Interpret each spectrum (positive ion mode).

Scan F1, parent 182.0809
# above 33% of base peak
136.0744 [C8H10NO+], 165.0538 [C9H9O3+], 182.0795 [precursor]
# 8-33%
119.0475 [C8H7O+], 123.0410, 147.0420 [C9H7O2+]
# below 8%
86.9862, 137.0757, 160.0831
Assignment: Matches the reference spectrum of Tyrosine. Formula C9H11NO3, ion [M+H]+, structure NC(Cc1ccc(O)cc1)C(=O)O. Stereochemistry is not determined. It comes off at 0.4 min.

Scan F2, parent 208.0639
# above 33% of base peak
191.0366 [C7H11O4S+], 208.0641 [precursor]
# 8-33%
119.0154 [C4H7O2S+], 192.0408
# below 8%
87.0410, 129.0164, 137.0253, 162.0583, 179.0827, 190.0531, 193.0325
Assignment: Composition C7H14NO4S+; not identified further. It comes off at 0.4 min.

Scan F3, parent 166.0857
# above 33% of base peak
120.0788, 166.0854 [precursor]
# below 8%
121.0822, 131.0477 [C9H7O+], 149.0583 [C9H9O2+]
Assignment: [M+H]+ of Phenylalanine (C9H11NO2); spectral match. NC(Cc1ccccc1)C(=O)O Isomers are not excluded. It comes off at 0.7 min.

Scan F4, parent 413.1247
# above 33% of base peak
136.0602
# 8-33%
130.0492 [C5H8NO3+], 162.0184, 260.0581 [C11H10N5OS+], 413.1263
# below 8%
122.0224, 127.0405, 173.0304, 200.0353, 218.0477 [C9H8N5S+], 224.0299, 242.0364 [C12H8N3OS+], 262.0630, 271.0713, 278.0715
Assignment: Ion C15H21N6O6S+, likely [M+H]+ of C15H20N6O6S; structure open. It comes off at 0.8 min.
Possible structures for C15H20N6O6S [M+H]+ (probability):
- CC(=O)NC(CSCC1OC(n2cnc3c(N)ncnc32)C(O)C1O)C(=O)O (in silico) (0.22)
- not listed (0.78)

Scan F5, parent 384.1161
# above 33% of base peak
252.0735, 384.1154 [precursor]
# 8-33%
253.0760
# below 8%
136.0602, 162.0756, 188.0560 [C8H6N5O+], 206.0652, 234.0610 [C9H8N5O3+]
Assignment: Putatively S-N6-succinyladenosine (C14H17N5O8, [M+H]+): OCC1OC(n2cnc3c(NC(CC(=O)O)C(=O)O)ncnc32)C(O)C1O Regioisomers cannot be ruled out by MS2. It comes off at 1.2 min.

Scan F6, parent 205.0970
# above 33% of base peak
188.0701 [C11H10NO2+]
# 8-33%
146.0587 [C9H8NO+], 189.0737, 205.0953 [precursor]
# below 8%
118.0623, 159.0903 [C10H11N2+], 170.0585 [C11H8NO+]
Assignment: [M+H]+, C11H12N2O2, NC(Cc1c[nH]c2ccccc12)C(=O)O, Tryptophan [level 2] Could also be O=C(O)CNCc1c[nH]c2ccccc12. It comes off at 1.4 min.

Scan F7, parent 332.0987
# above 33% of base peak
139.0372 [C7H7O3+]
# 8-33%
121.0257, 140.0408, 149.0585 [C9H9O2+], 159.0277 [C6H7O5+]
Assignment: Ion C13H18NO9+, likely [M+NH4]+ of C13H14O9; structure open. It comes off at 2.0 min.
Possible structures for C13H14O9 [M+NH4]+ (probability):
- 1-Salicylate glucuronide, O=C(O)c1ccccc1OC1OC(C(=O)O)C(O)C(O)C1O (0.24)
- Salicylacyl glucuronide, O=C(OC1OC(C(=O)O)C(O)C(O)C1O)c1ccccc1O (0.13)
- O=C(O)c1ccc(OC2OC(C(=O)O)C(O)C(O)C2O)cc1 (0.05)
- not listed (0.58)

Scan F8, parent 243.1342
# above 33% of base peak
130.0478, 147.0745 [C5H11N2O3+], 243.1347 [precursor]
# 8-33%
129.0636, 226.1078
# below 8%
84.0413, 97.0628, 101.0688, 114.0880, 131.0503, 148.0797, 197.1298, 198.1125, 225.1204
Assignment: [M+H]+ of C11H18N2O4; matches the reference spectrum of CCCC=CC(=O)NC(CCC(N)=O)C(=O)O. It comes off at 2.2 min.

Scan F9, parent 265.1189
# above 33% of base peak
130.0482 [C5H8NO3+]
# 8-33%
129.0641 [C5H9N2O2+], 136.0741 [C8H10NO+], 147.0754 [C5H11N2O3+], 248.0928, 265.1187 [precursor]
# below 8%
84.0411, 91.0513, 131.0513, 219.1132, 247.1086
Assignment: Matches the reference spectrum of Phenylacetylglutamine. Formula C13H16N2O4, ion [M+H]+, structure N=C(O)CCC(N=C(O)Cc1ccccc1)C(=O)O. It comes off at 2.2 min.

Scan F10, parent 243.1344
# above 33% of base peak
130.0482 [C5H8NO3+], 147.0752 [C5H11N2O3+], 243.1343 [precursor]
# 8-33%
114.0888, 129.0649 [C5H9N2O2+], 226.1063 [C11H16NO4+]
# below 8%
84.0409, 97.0645 [C6H9O+], 101.0704 [C4H9N2O+], 131.0505, 197.1274 [C10H17N2O2+], 225.1250
Assignment: C11H18N2O4, [M+H]+, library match (level 2). SMILES CCCC=CC(=O)NC(CCC(N)=O)C(=O)O Stereochemistry is not determined. It comes off at 2.2 min.

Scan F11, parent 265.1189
# above 33% of base peak
130.0482 [C5H8NO3+]
# 8-33%
129.0642 [C5H9N2O2+], 136.0741 [C8H10NO+], 147.0753 [C5H11N2O3+], 248.0922, 265.1187 [precursor]
# below 8%
84.0411, 91.0512, 101.0686, 131.0512, 247.1079
Assignment: Phenylacetylglutamine, C13H16N2O4, [M+H]+, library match (level 2). SMILES C(=O)(O)C(CCC(=N)O)N=C(O)Cc1ccccc1 Regioisomers cannot be ruled out by MS2. It comes off at 2.2 min.

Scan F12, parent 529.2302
# above 33% of base peak
265.1189 [C16H15N3O+•]
# 8-33%
130.0481 [C5H8NO3+], 248.0922, 266.1225
# below 8%
129.0644 [C5H9N2O2+], 136.0746, 147.0753 [C5H11N2O3+], 247.1083
Assignment: Composition C26H33N4O8+; not identified further. It comes off at 2.2 min.

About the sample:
Source: Homo sapiens
MS platform: maXis
Clinical group: healthy
Material: urine
Project: DrugMetabolism
Keywords: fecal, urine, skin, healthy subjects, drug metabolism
